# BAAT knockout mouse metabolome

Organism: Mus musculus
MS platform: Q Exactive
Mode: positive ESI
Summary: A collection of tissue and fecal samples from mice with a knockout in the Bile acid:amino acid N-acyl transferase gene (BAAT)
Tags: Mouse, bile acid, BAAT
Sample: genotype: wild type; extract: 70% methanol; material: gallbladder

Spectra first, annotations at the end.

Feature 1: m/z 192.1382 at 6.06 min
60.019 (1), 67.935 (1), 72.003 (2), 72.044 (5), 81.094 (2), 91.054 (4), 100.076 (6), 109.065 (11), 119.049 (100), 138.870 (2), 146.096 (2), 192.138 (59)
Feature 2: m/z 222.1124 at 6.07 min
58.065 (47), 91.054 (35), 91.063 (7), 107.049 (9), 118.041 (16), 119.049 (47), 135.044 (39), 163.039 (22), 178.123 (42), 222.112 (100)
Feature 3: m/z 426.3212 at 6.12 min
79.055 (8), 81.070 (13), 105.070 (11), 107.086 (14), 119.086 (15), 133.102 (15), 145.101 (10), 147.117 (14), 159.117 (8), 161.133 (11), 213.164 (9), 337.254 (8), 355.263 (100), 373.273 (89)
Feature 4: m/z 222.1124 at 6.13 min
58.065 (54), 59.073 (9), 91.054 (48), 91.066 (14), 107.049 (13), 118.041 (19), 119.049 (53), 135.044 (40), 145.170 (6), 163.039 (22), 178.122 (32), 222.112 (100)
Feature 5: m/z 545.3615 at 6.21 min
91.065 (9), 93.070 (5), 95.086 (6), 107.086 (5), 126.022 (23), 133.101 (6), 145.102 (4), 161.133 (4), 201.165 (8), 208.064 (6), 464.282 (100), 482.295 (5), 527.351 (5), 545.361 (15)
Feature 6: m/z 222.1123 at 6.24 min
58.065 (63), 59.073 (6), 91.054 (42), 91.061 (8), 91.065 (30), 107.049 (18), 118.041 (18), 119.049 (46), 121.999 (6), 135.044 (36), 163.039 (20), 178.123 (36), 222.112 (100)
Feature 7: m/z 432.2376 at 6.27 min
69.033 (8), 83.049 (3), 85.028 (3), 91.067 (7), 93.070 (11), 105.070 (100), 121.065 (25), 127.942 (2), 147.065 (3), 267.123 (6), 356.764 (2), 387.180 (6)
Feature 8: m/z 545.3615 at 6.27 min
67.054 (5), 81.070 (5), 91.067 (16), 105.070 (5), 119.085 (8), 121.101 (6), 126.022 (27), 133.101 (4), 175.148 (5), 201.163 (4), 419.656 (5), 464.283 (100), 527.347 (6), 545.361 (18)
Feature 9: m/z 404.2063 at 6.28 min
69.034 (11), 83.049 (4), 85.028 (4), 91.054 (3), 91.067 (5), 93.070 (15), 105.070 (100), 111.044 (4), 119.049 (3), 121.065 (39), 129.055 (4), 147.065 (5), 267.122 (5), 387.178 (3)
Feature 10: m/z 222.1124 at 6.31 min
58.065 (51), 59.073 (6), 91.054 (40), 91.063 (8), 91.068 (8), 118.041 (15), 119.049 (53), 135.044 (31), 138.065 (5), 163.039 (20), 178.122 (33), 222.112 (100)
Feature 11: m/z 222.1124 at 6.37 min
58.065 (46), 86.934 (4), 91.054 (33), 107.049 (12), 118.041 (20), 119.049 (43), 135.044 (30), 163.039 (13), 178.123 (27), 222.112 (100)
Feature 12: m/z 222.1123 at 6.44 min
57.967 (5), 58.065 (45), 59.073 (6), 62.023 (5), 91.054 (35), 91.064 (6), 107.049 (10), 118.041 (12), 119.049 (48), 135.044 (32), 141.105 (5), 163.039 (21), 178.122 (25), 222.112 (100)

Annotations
1 (192.1382): Composition C12H18NO+; not identified further.
Peak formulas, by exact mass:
72.044 = C3H6NO+
91.054 = C7H7+
100.076 = C5H10NO+ (C7H8 lost)
109.065 = C7H9O+ (C5H9N lost)
119.049 = C8H7O+ (C4H11N lost)
192.138 = C12H18NO+ precursor
2 (222.1124): Composition C12H16NO3+; not identified further.
Peak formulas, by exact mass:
58.065 = C3H8N+
91.054 = C7H7+
107.049 = C7H7O+
118.041 = C8H6O+•
119.049 = C8H7O+
135.044 = C8H7O2+ (C4H9NO lost)
163.039 = C9H7O3+ (C3H9N lost)
178.123 = C11H16NO+ (CO2 lost)
222.112 = C12H16NO3+ precursor
3 (426.3212): Tentative: cholic acid (C24H40O5, [M+NH4]+), C1CC(C(C)CCC(=O)O)C2(C)C(O)CC3C(C(O)CC4CC(O)CCC43C)C12, or a close isomer.
Peak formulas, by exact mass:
79.055 = C6H7+
81.070 = C6H9+
105.070 = C8H9+
107.086 = C8H11+
119.086 = C9H11+
133.102 = C10H13+
145.101 = C11H13+
147.117 = C11H15+
159.117 = C12H15+
161.133 = C12H17+
213.164 = C16H21+
355.263 = C24H35O2+ (H9NO3 lost)
373.273 = C24H37O3+ (2 H2O + NH3 lost)
4 (222.1124): Composition C12H16NO3+; not identified further.
Peak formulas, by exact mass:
58.065 = C3H8N+
91.054 = C7H7+
107.049 = C7H7O+
118.041 = C8H6O+•
119.049 = C8H7O+
135.044 = C8H7O2+ (C4H9NO lost)
163.039 = C9H7O3+ (C3H9N lost)
178.122 = C11H16NO+ (CO2 lost)
222.112 = C12H16NO3+ precursor
5 (545.3615): Composition C28H53N2O6S+; not identified further.
Peak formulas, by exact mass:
93.070 = C7H9+
95.086 = C7H11+
107.086 = C8H11+
126.022 = C2H8NO3S+
133.101 = C10H13+
145.102 = C11H13+
161.133 = C12H17+
201.165 = C15H21+
208.064 = C7H14NO4S+
464.282 = C26H42NO4S+ (C2H11NO2 lost)
527.351 = C28H51N2O5S+ (H2O lost)
545.361 = C28H53N2O6S+ precursor
6 (222.1123): Composition C12H16NO3+; not identified further.
Peak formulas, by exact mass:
58.065 = C3H8N+
91.054 = C7H7+
107.049 = C7H7O+
118.041 = C8H6O+•
119.049 = C8H7O+
135.044 = C8H7O2+ (C4H9NO lost)
163.039 = C9H7O3+ (C3H9N lost)
178.123 = C11H16NO+ (CO2 lost)
222.112 = C12H16NO3+ precursor
7 (432.2376): Tentative composition C24H34NO6+.
Peak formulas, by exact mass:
69.033 = C4H5O+
93.070 = C7H9+
105.070 = C8H9+
121.065 = C8H9O+
267.123 = C14H19O5+
387.180 = C22H27O6+ (C2H7N lost)
8 (545.3615): Composition C28H53N2O6S+; not identified further.
Peak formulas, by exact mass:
67.054 = C5H7+
81.070 = C6H9+
105.070 = C8H9+
119.085 = C9H11+
121.101 = C9H13+
126.022 = C2H8NO3S+
133.101 = C10H13+
175.148 = C13H19+
201.163 = C15H21+
464.283 = C26H42NO4S+ (C2H11NO2 lost)
545.361 = C28H53N2O6S+ precursor
9 (404.2063): Likely formula C22H26O6 ([M+NH4]+, ion C22H30NO6+).
Candidates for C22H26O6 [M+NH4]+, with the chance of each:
Cc1ccc(C2OC3COC(c4ccc(C)cc4)OC3C(C(O)CO)O2)cc1, p=0.47
Cc1ccc(C2OCC(C(O)C(O)C3COC(c4ccc(C)cc4)O3)O2)cc1, p=0.09
Cc1ccccc1C1OC2COC(c3ccccc3C)OC2C(C(O)CO)O1, p=0.04
Cc1ccc(C2OCC(C3OC(c4ccc(C)cc4)OC3C(O)CO)O2)cc1, p=0.03
none of these, p=0.37
Peak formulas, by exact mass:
69.034 = C4H5O+
93.070 = C7H9+
105.070 = C8H9+
121.065 = C8H9O+
147.065 = C6H11O4+
267.122 = C14H19O5+
10 (222.1124): Composition C12H16NO3+; not identified further.
Peak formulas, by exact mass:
58.065 = C3H8N+
91.054 = C7H7+
118.041 = C8H6O+•
119.049 = C8H7O+
135.044 = C8H7O2+ (C4H9NO lost)
163.039 = C9H7O3+ (C3H9N lost)
178.122 = C11H16NO+ (CO2 lost)
222.112 = C12H16NO3+ precursor
11 (222.1124): Composition C12H16NO3+; not identified further.
Peak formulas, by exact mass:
58.065 = C3H8N+
91.054 = C7H7+
107.049 = C7H7O+
118.041 = C8H6O+•
119.049 = C8H7O+
135.044 = C8H7O2+ (C4H9NO lost)
163.039 = C9H7O3+ (C3H9N lost)
178.123 = C11H16NO+ (CO2 lost)
222.112 = C12H16NO3+ precursor
12 (222.1123): Composition C12H16NO3+; not identified further.
Peak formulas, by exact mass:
58.065 = C3H8N+
62.023 = CH4NO2+
91.054 = C7H7+
107.049 = C7H7O+
118.041 = C8H6O+•
119.049 = C8H7O+
135.044 = C8H7O2+ (C4H9NO lost)
163.039 = C9H7O3+ (C3H9N lost)
178.122 = C11H16NO+ (CO2 lost)
222.112 = C12H16NO3+ precursor
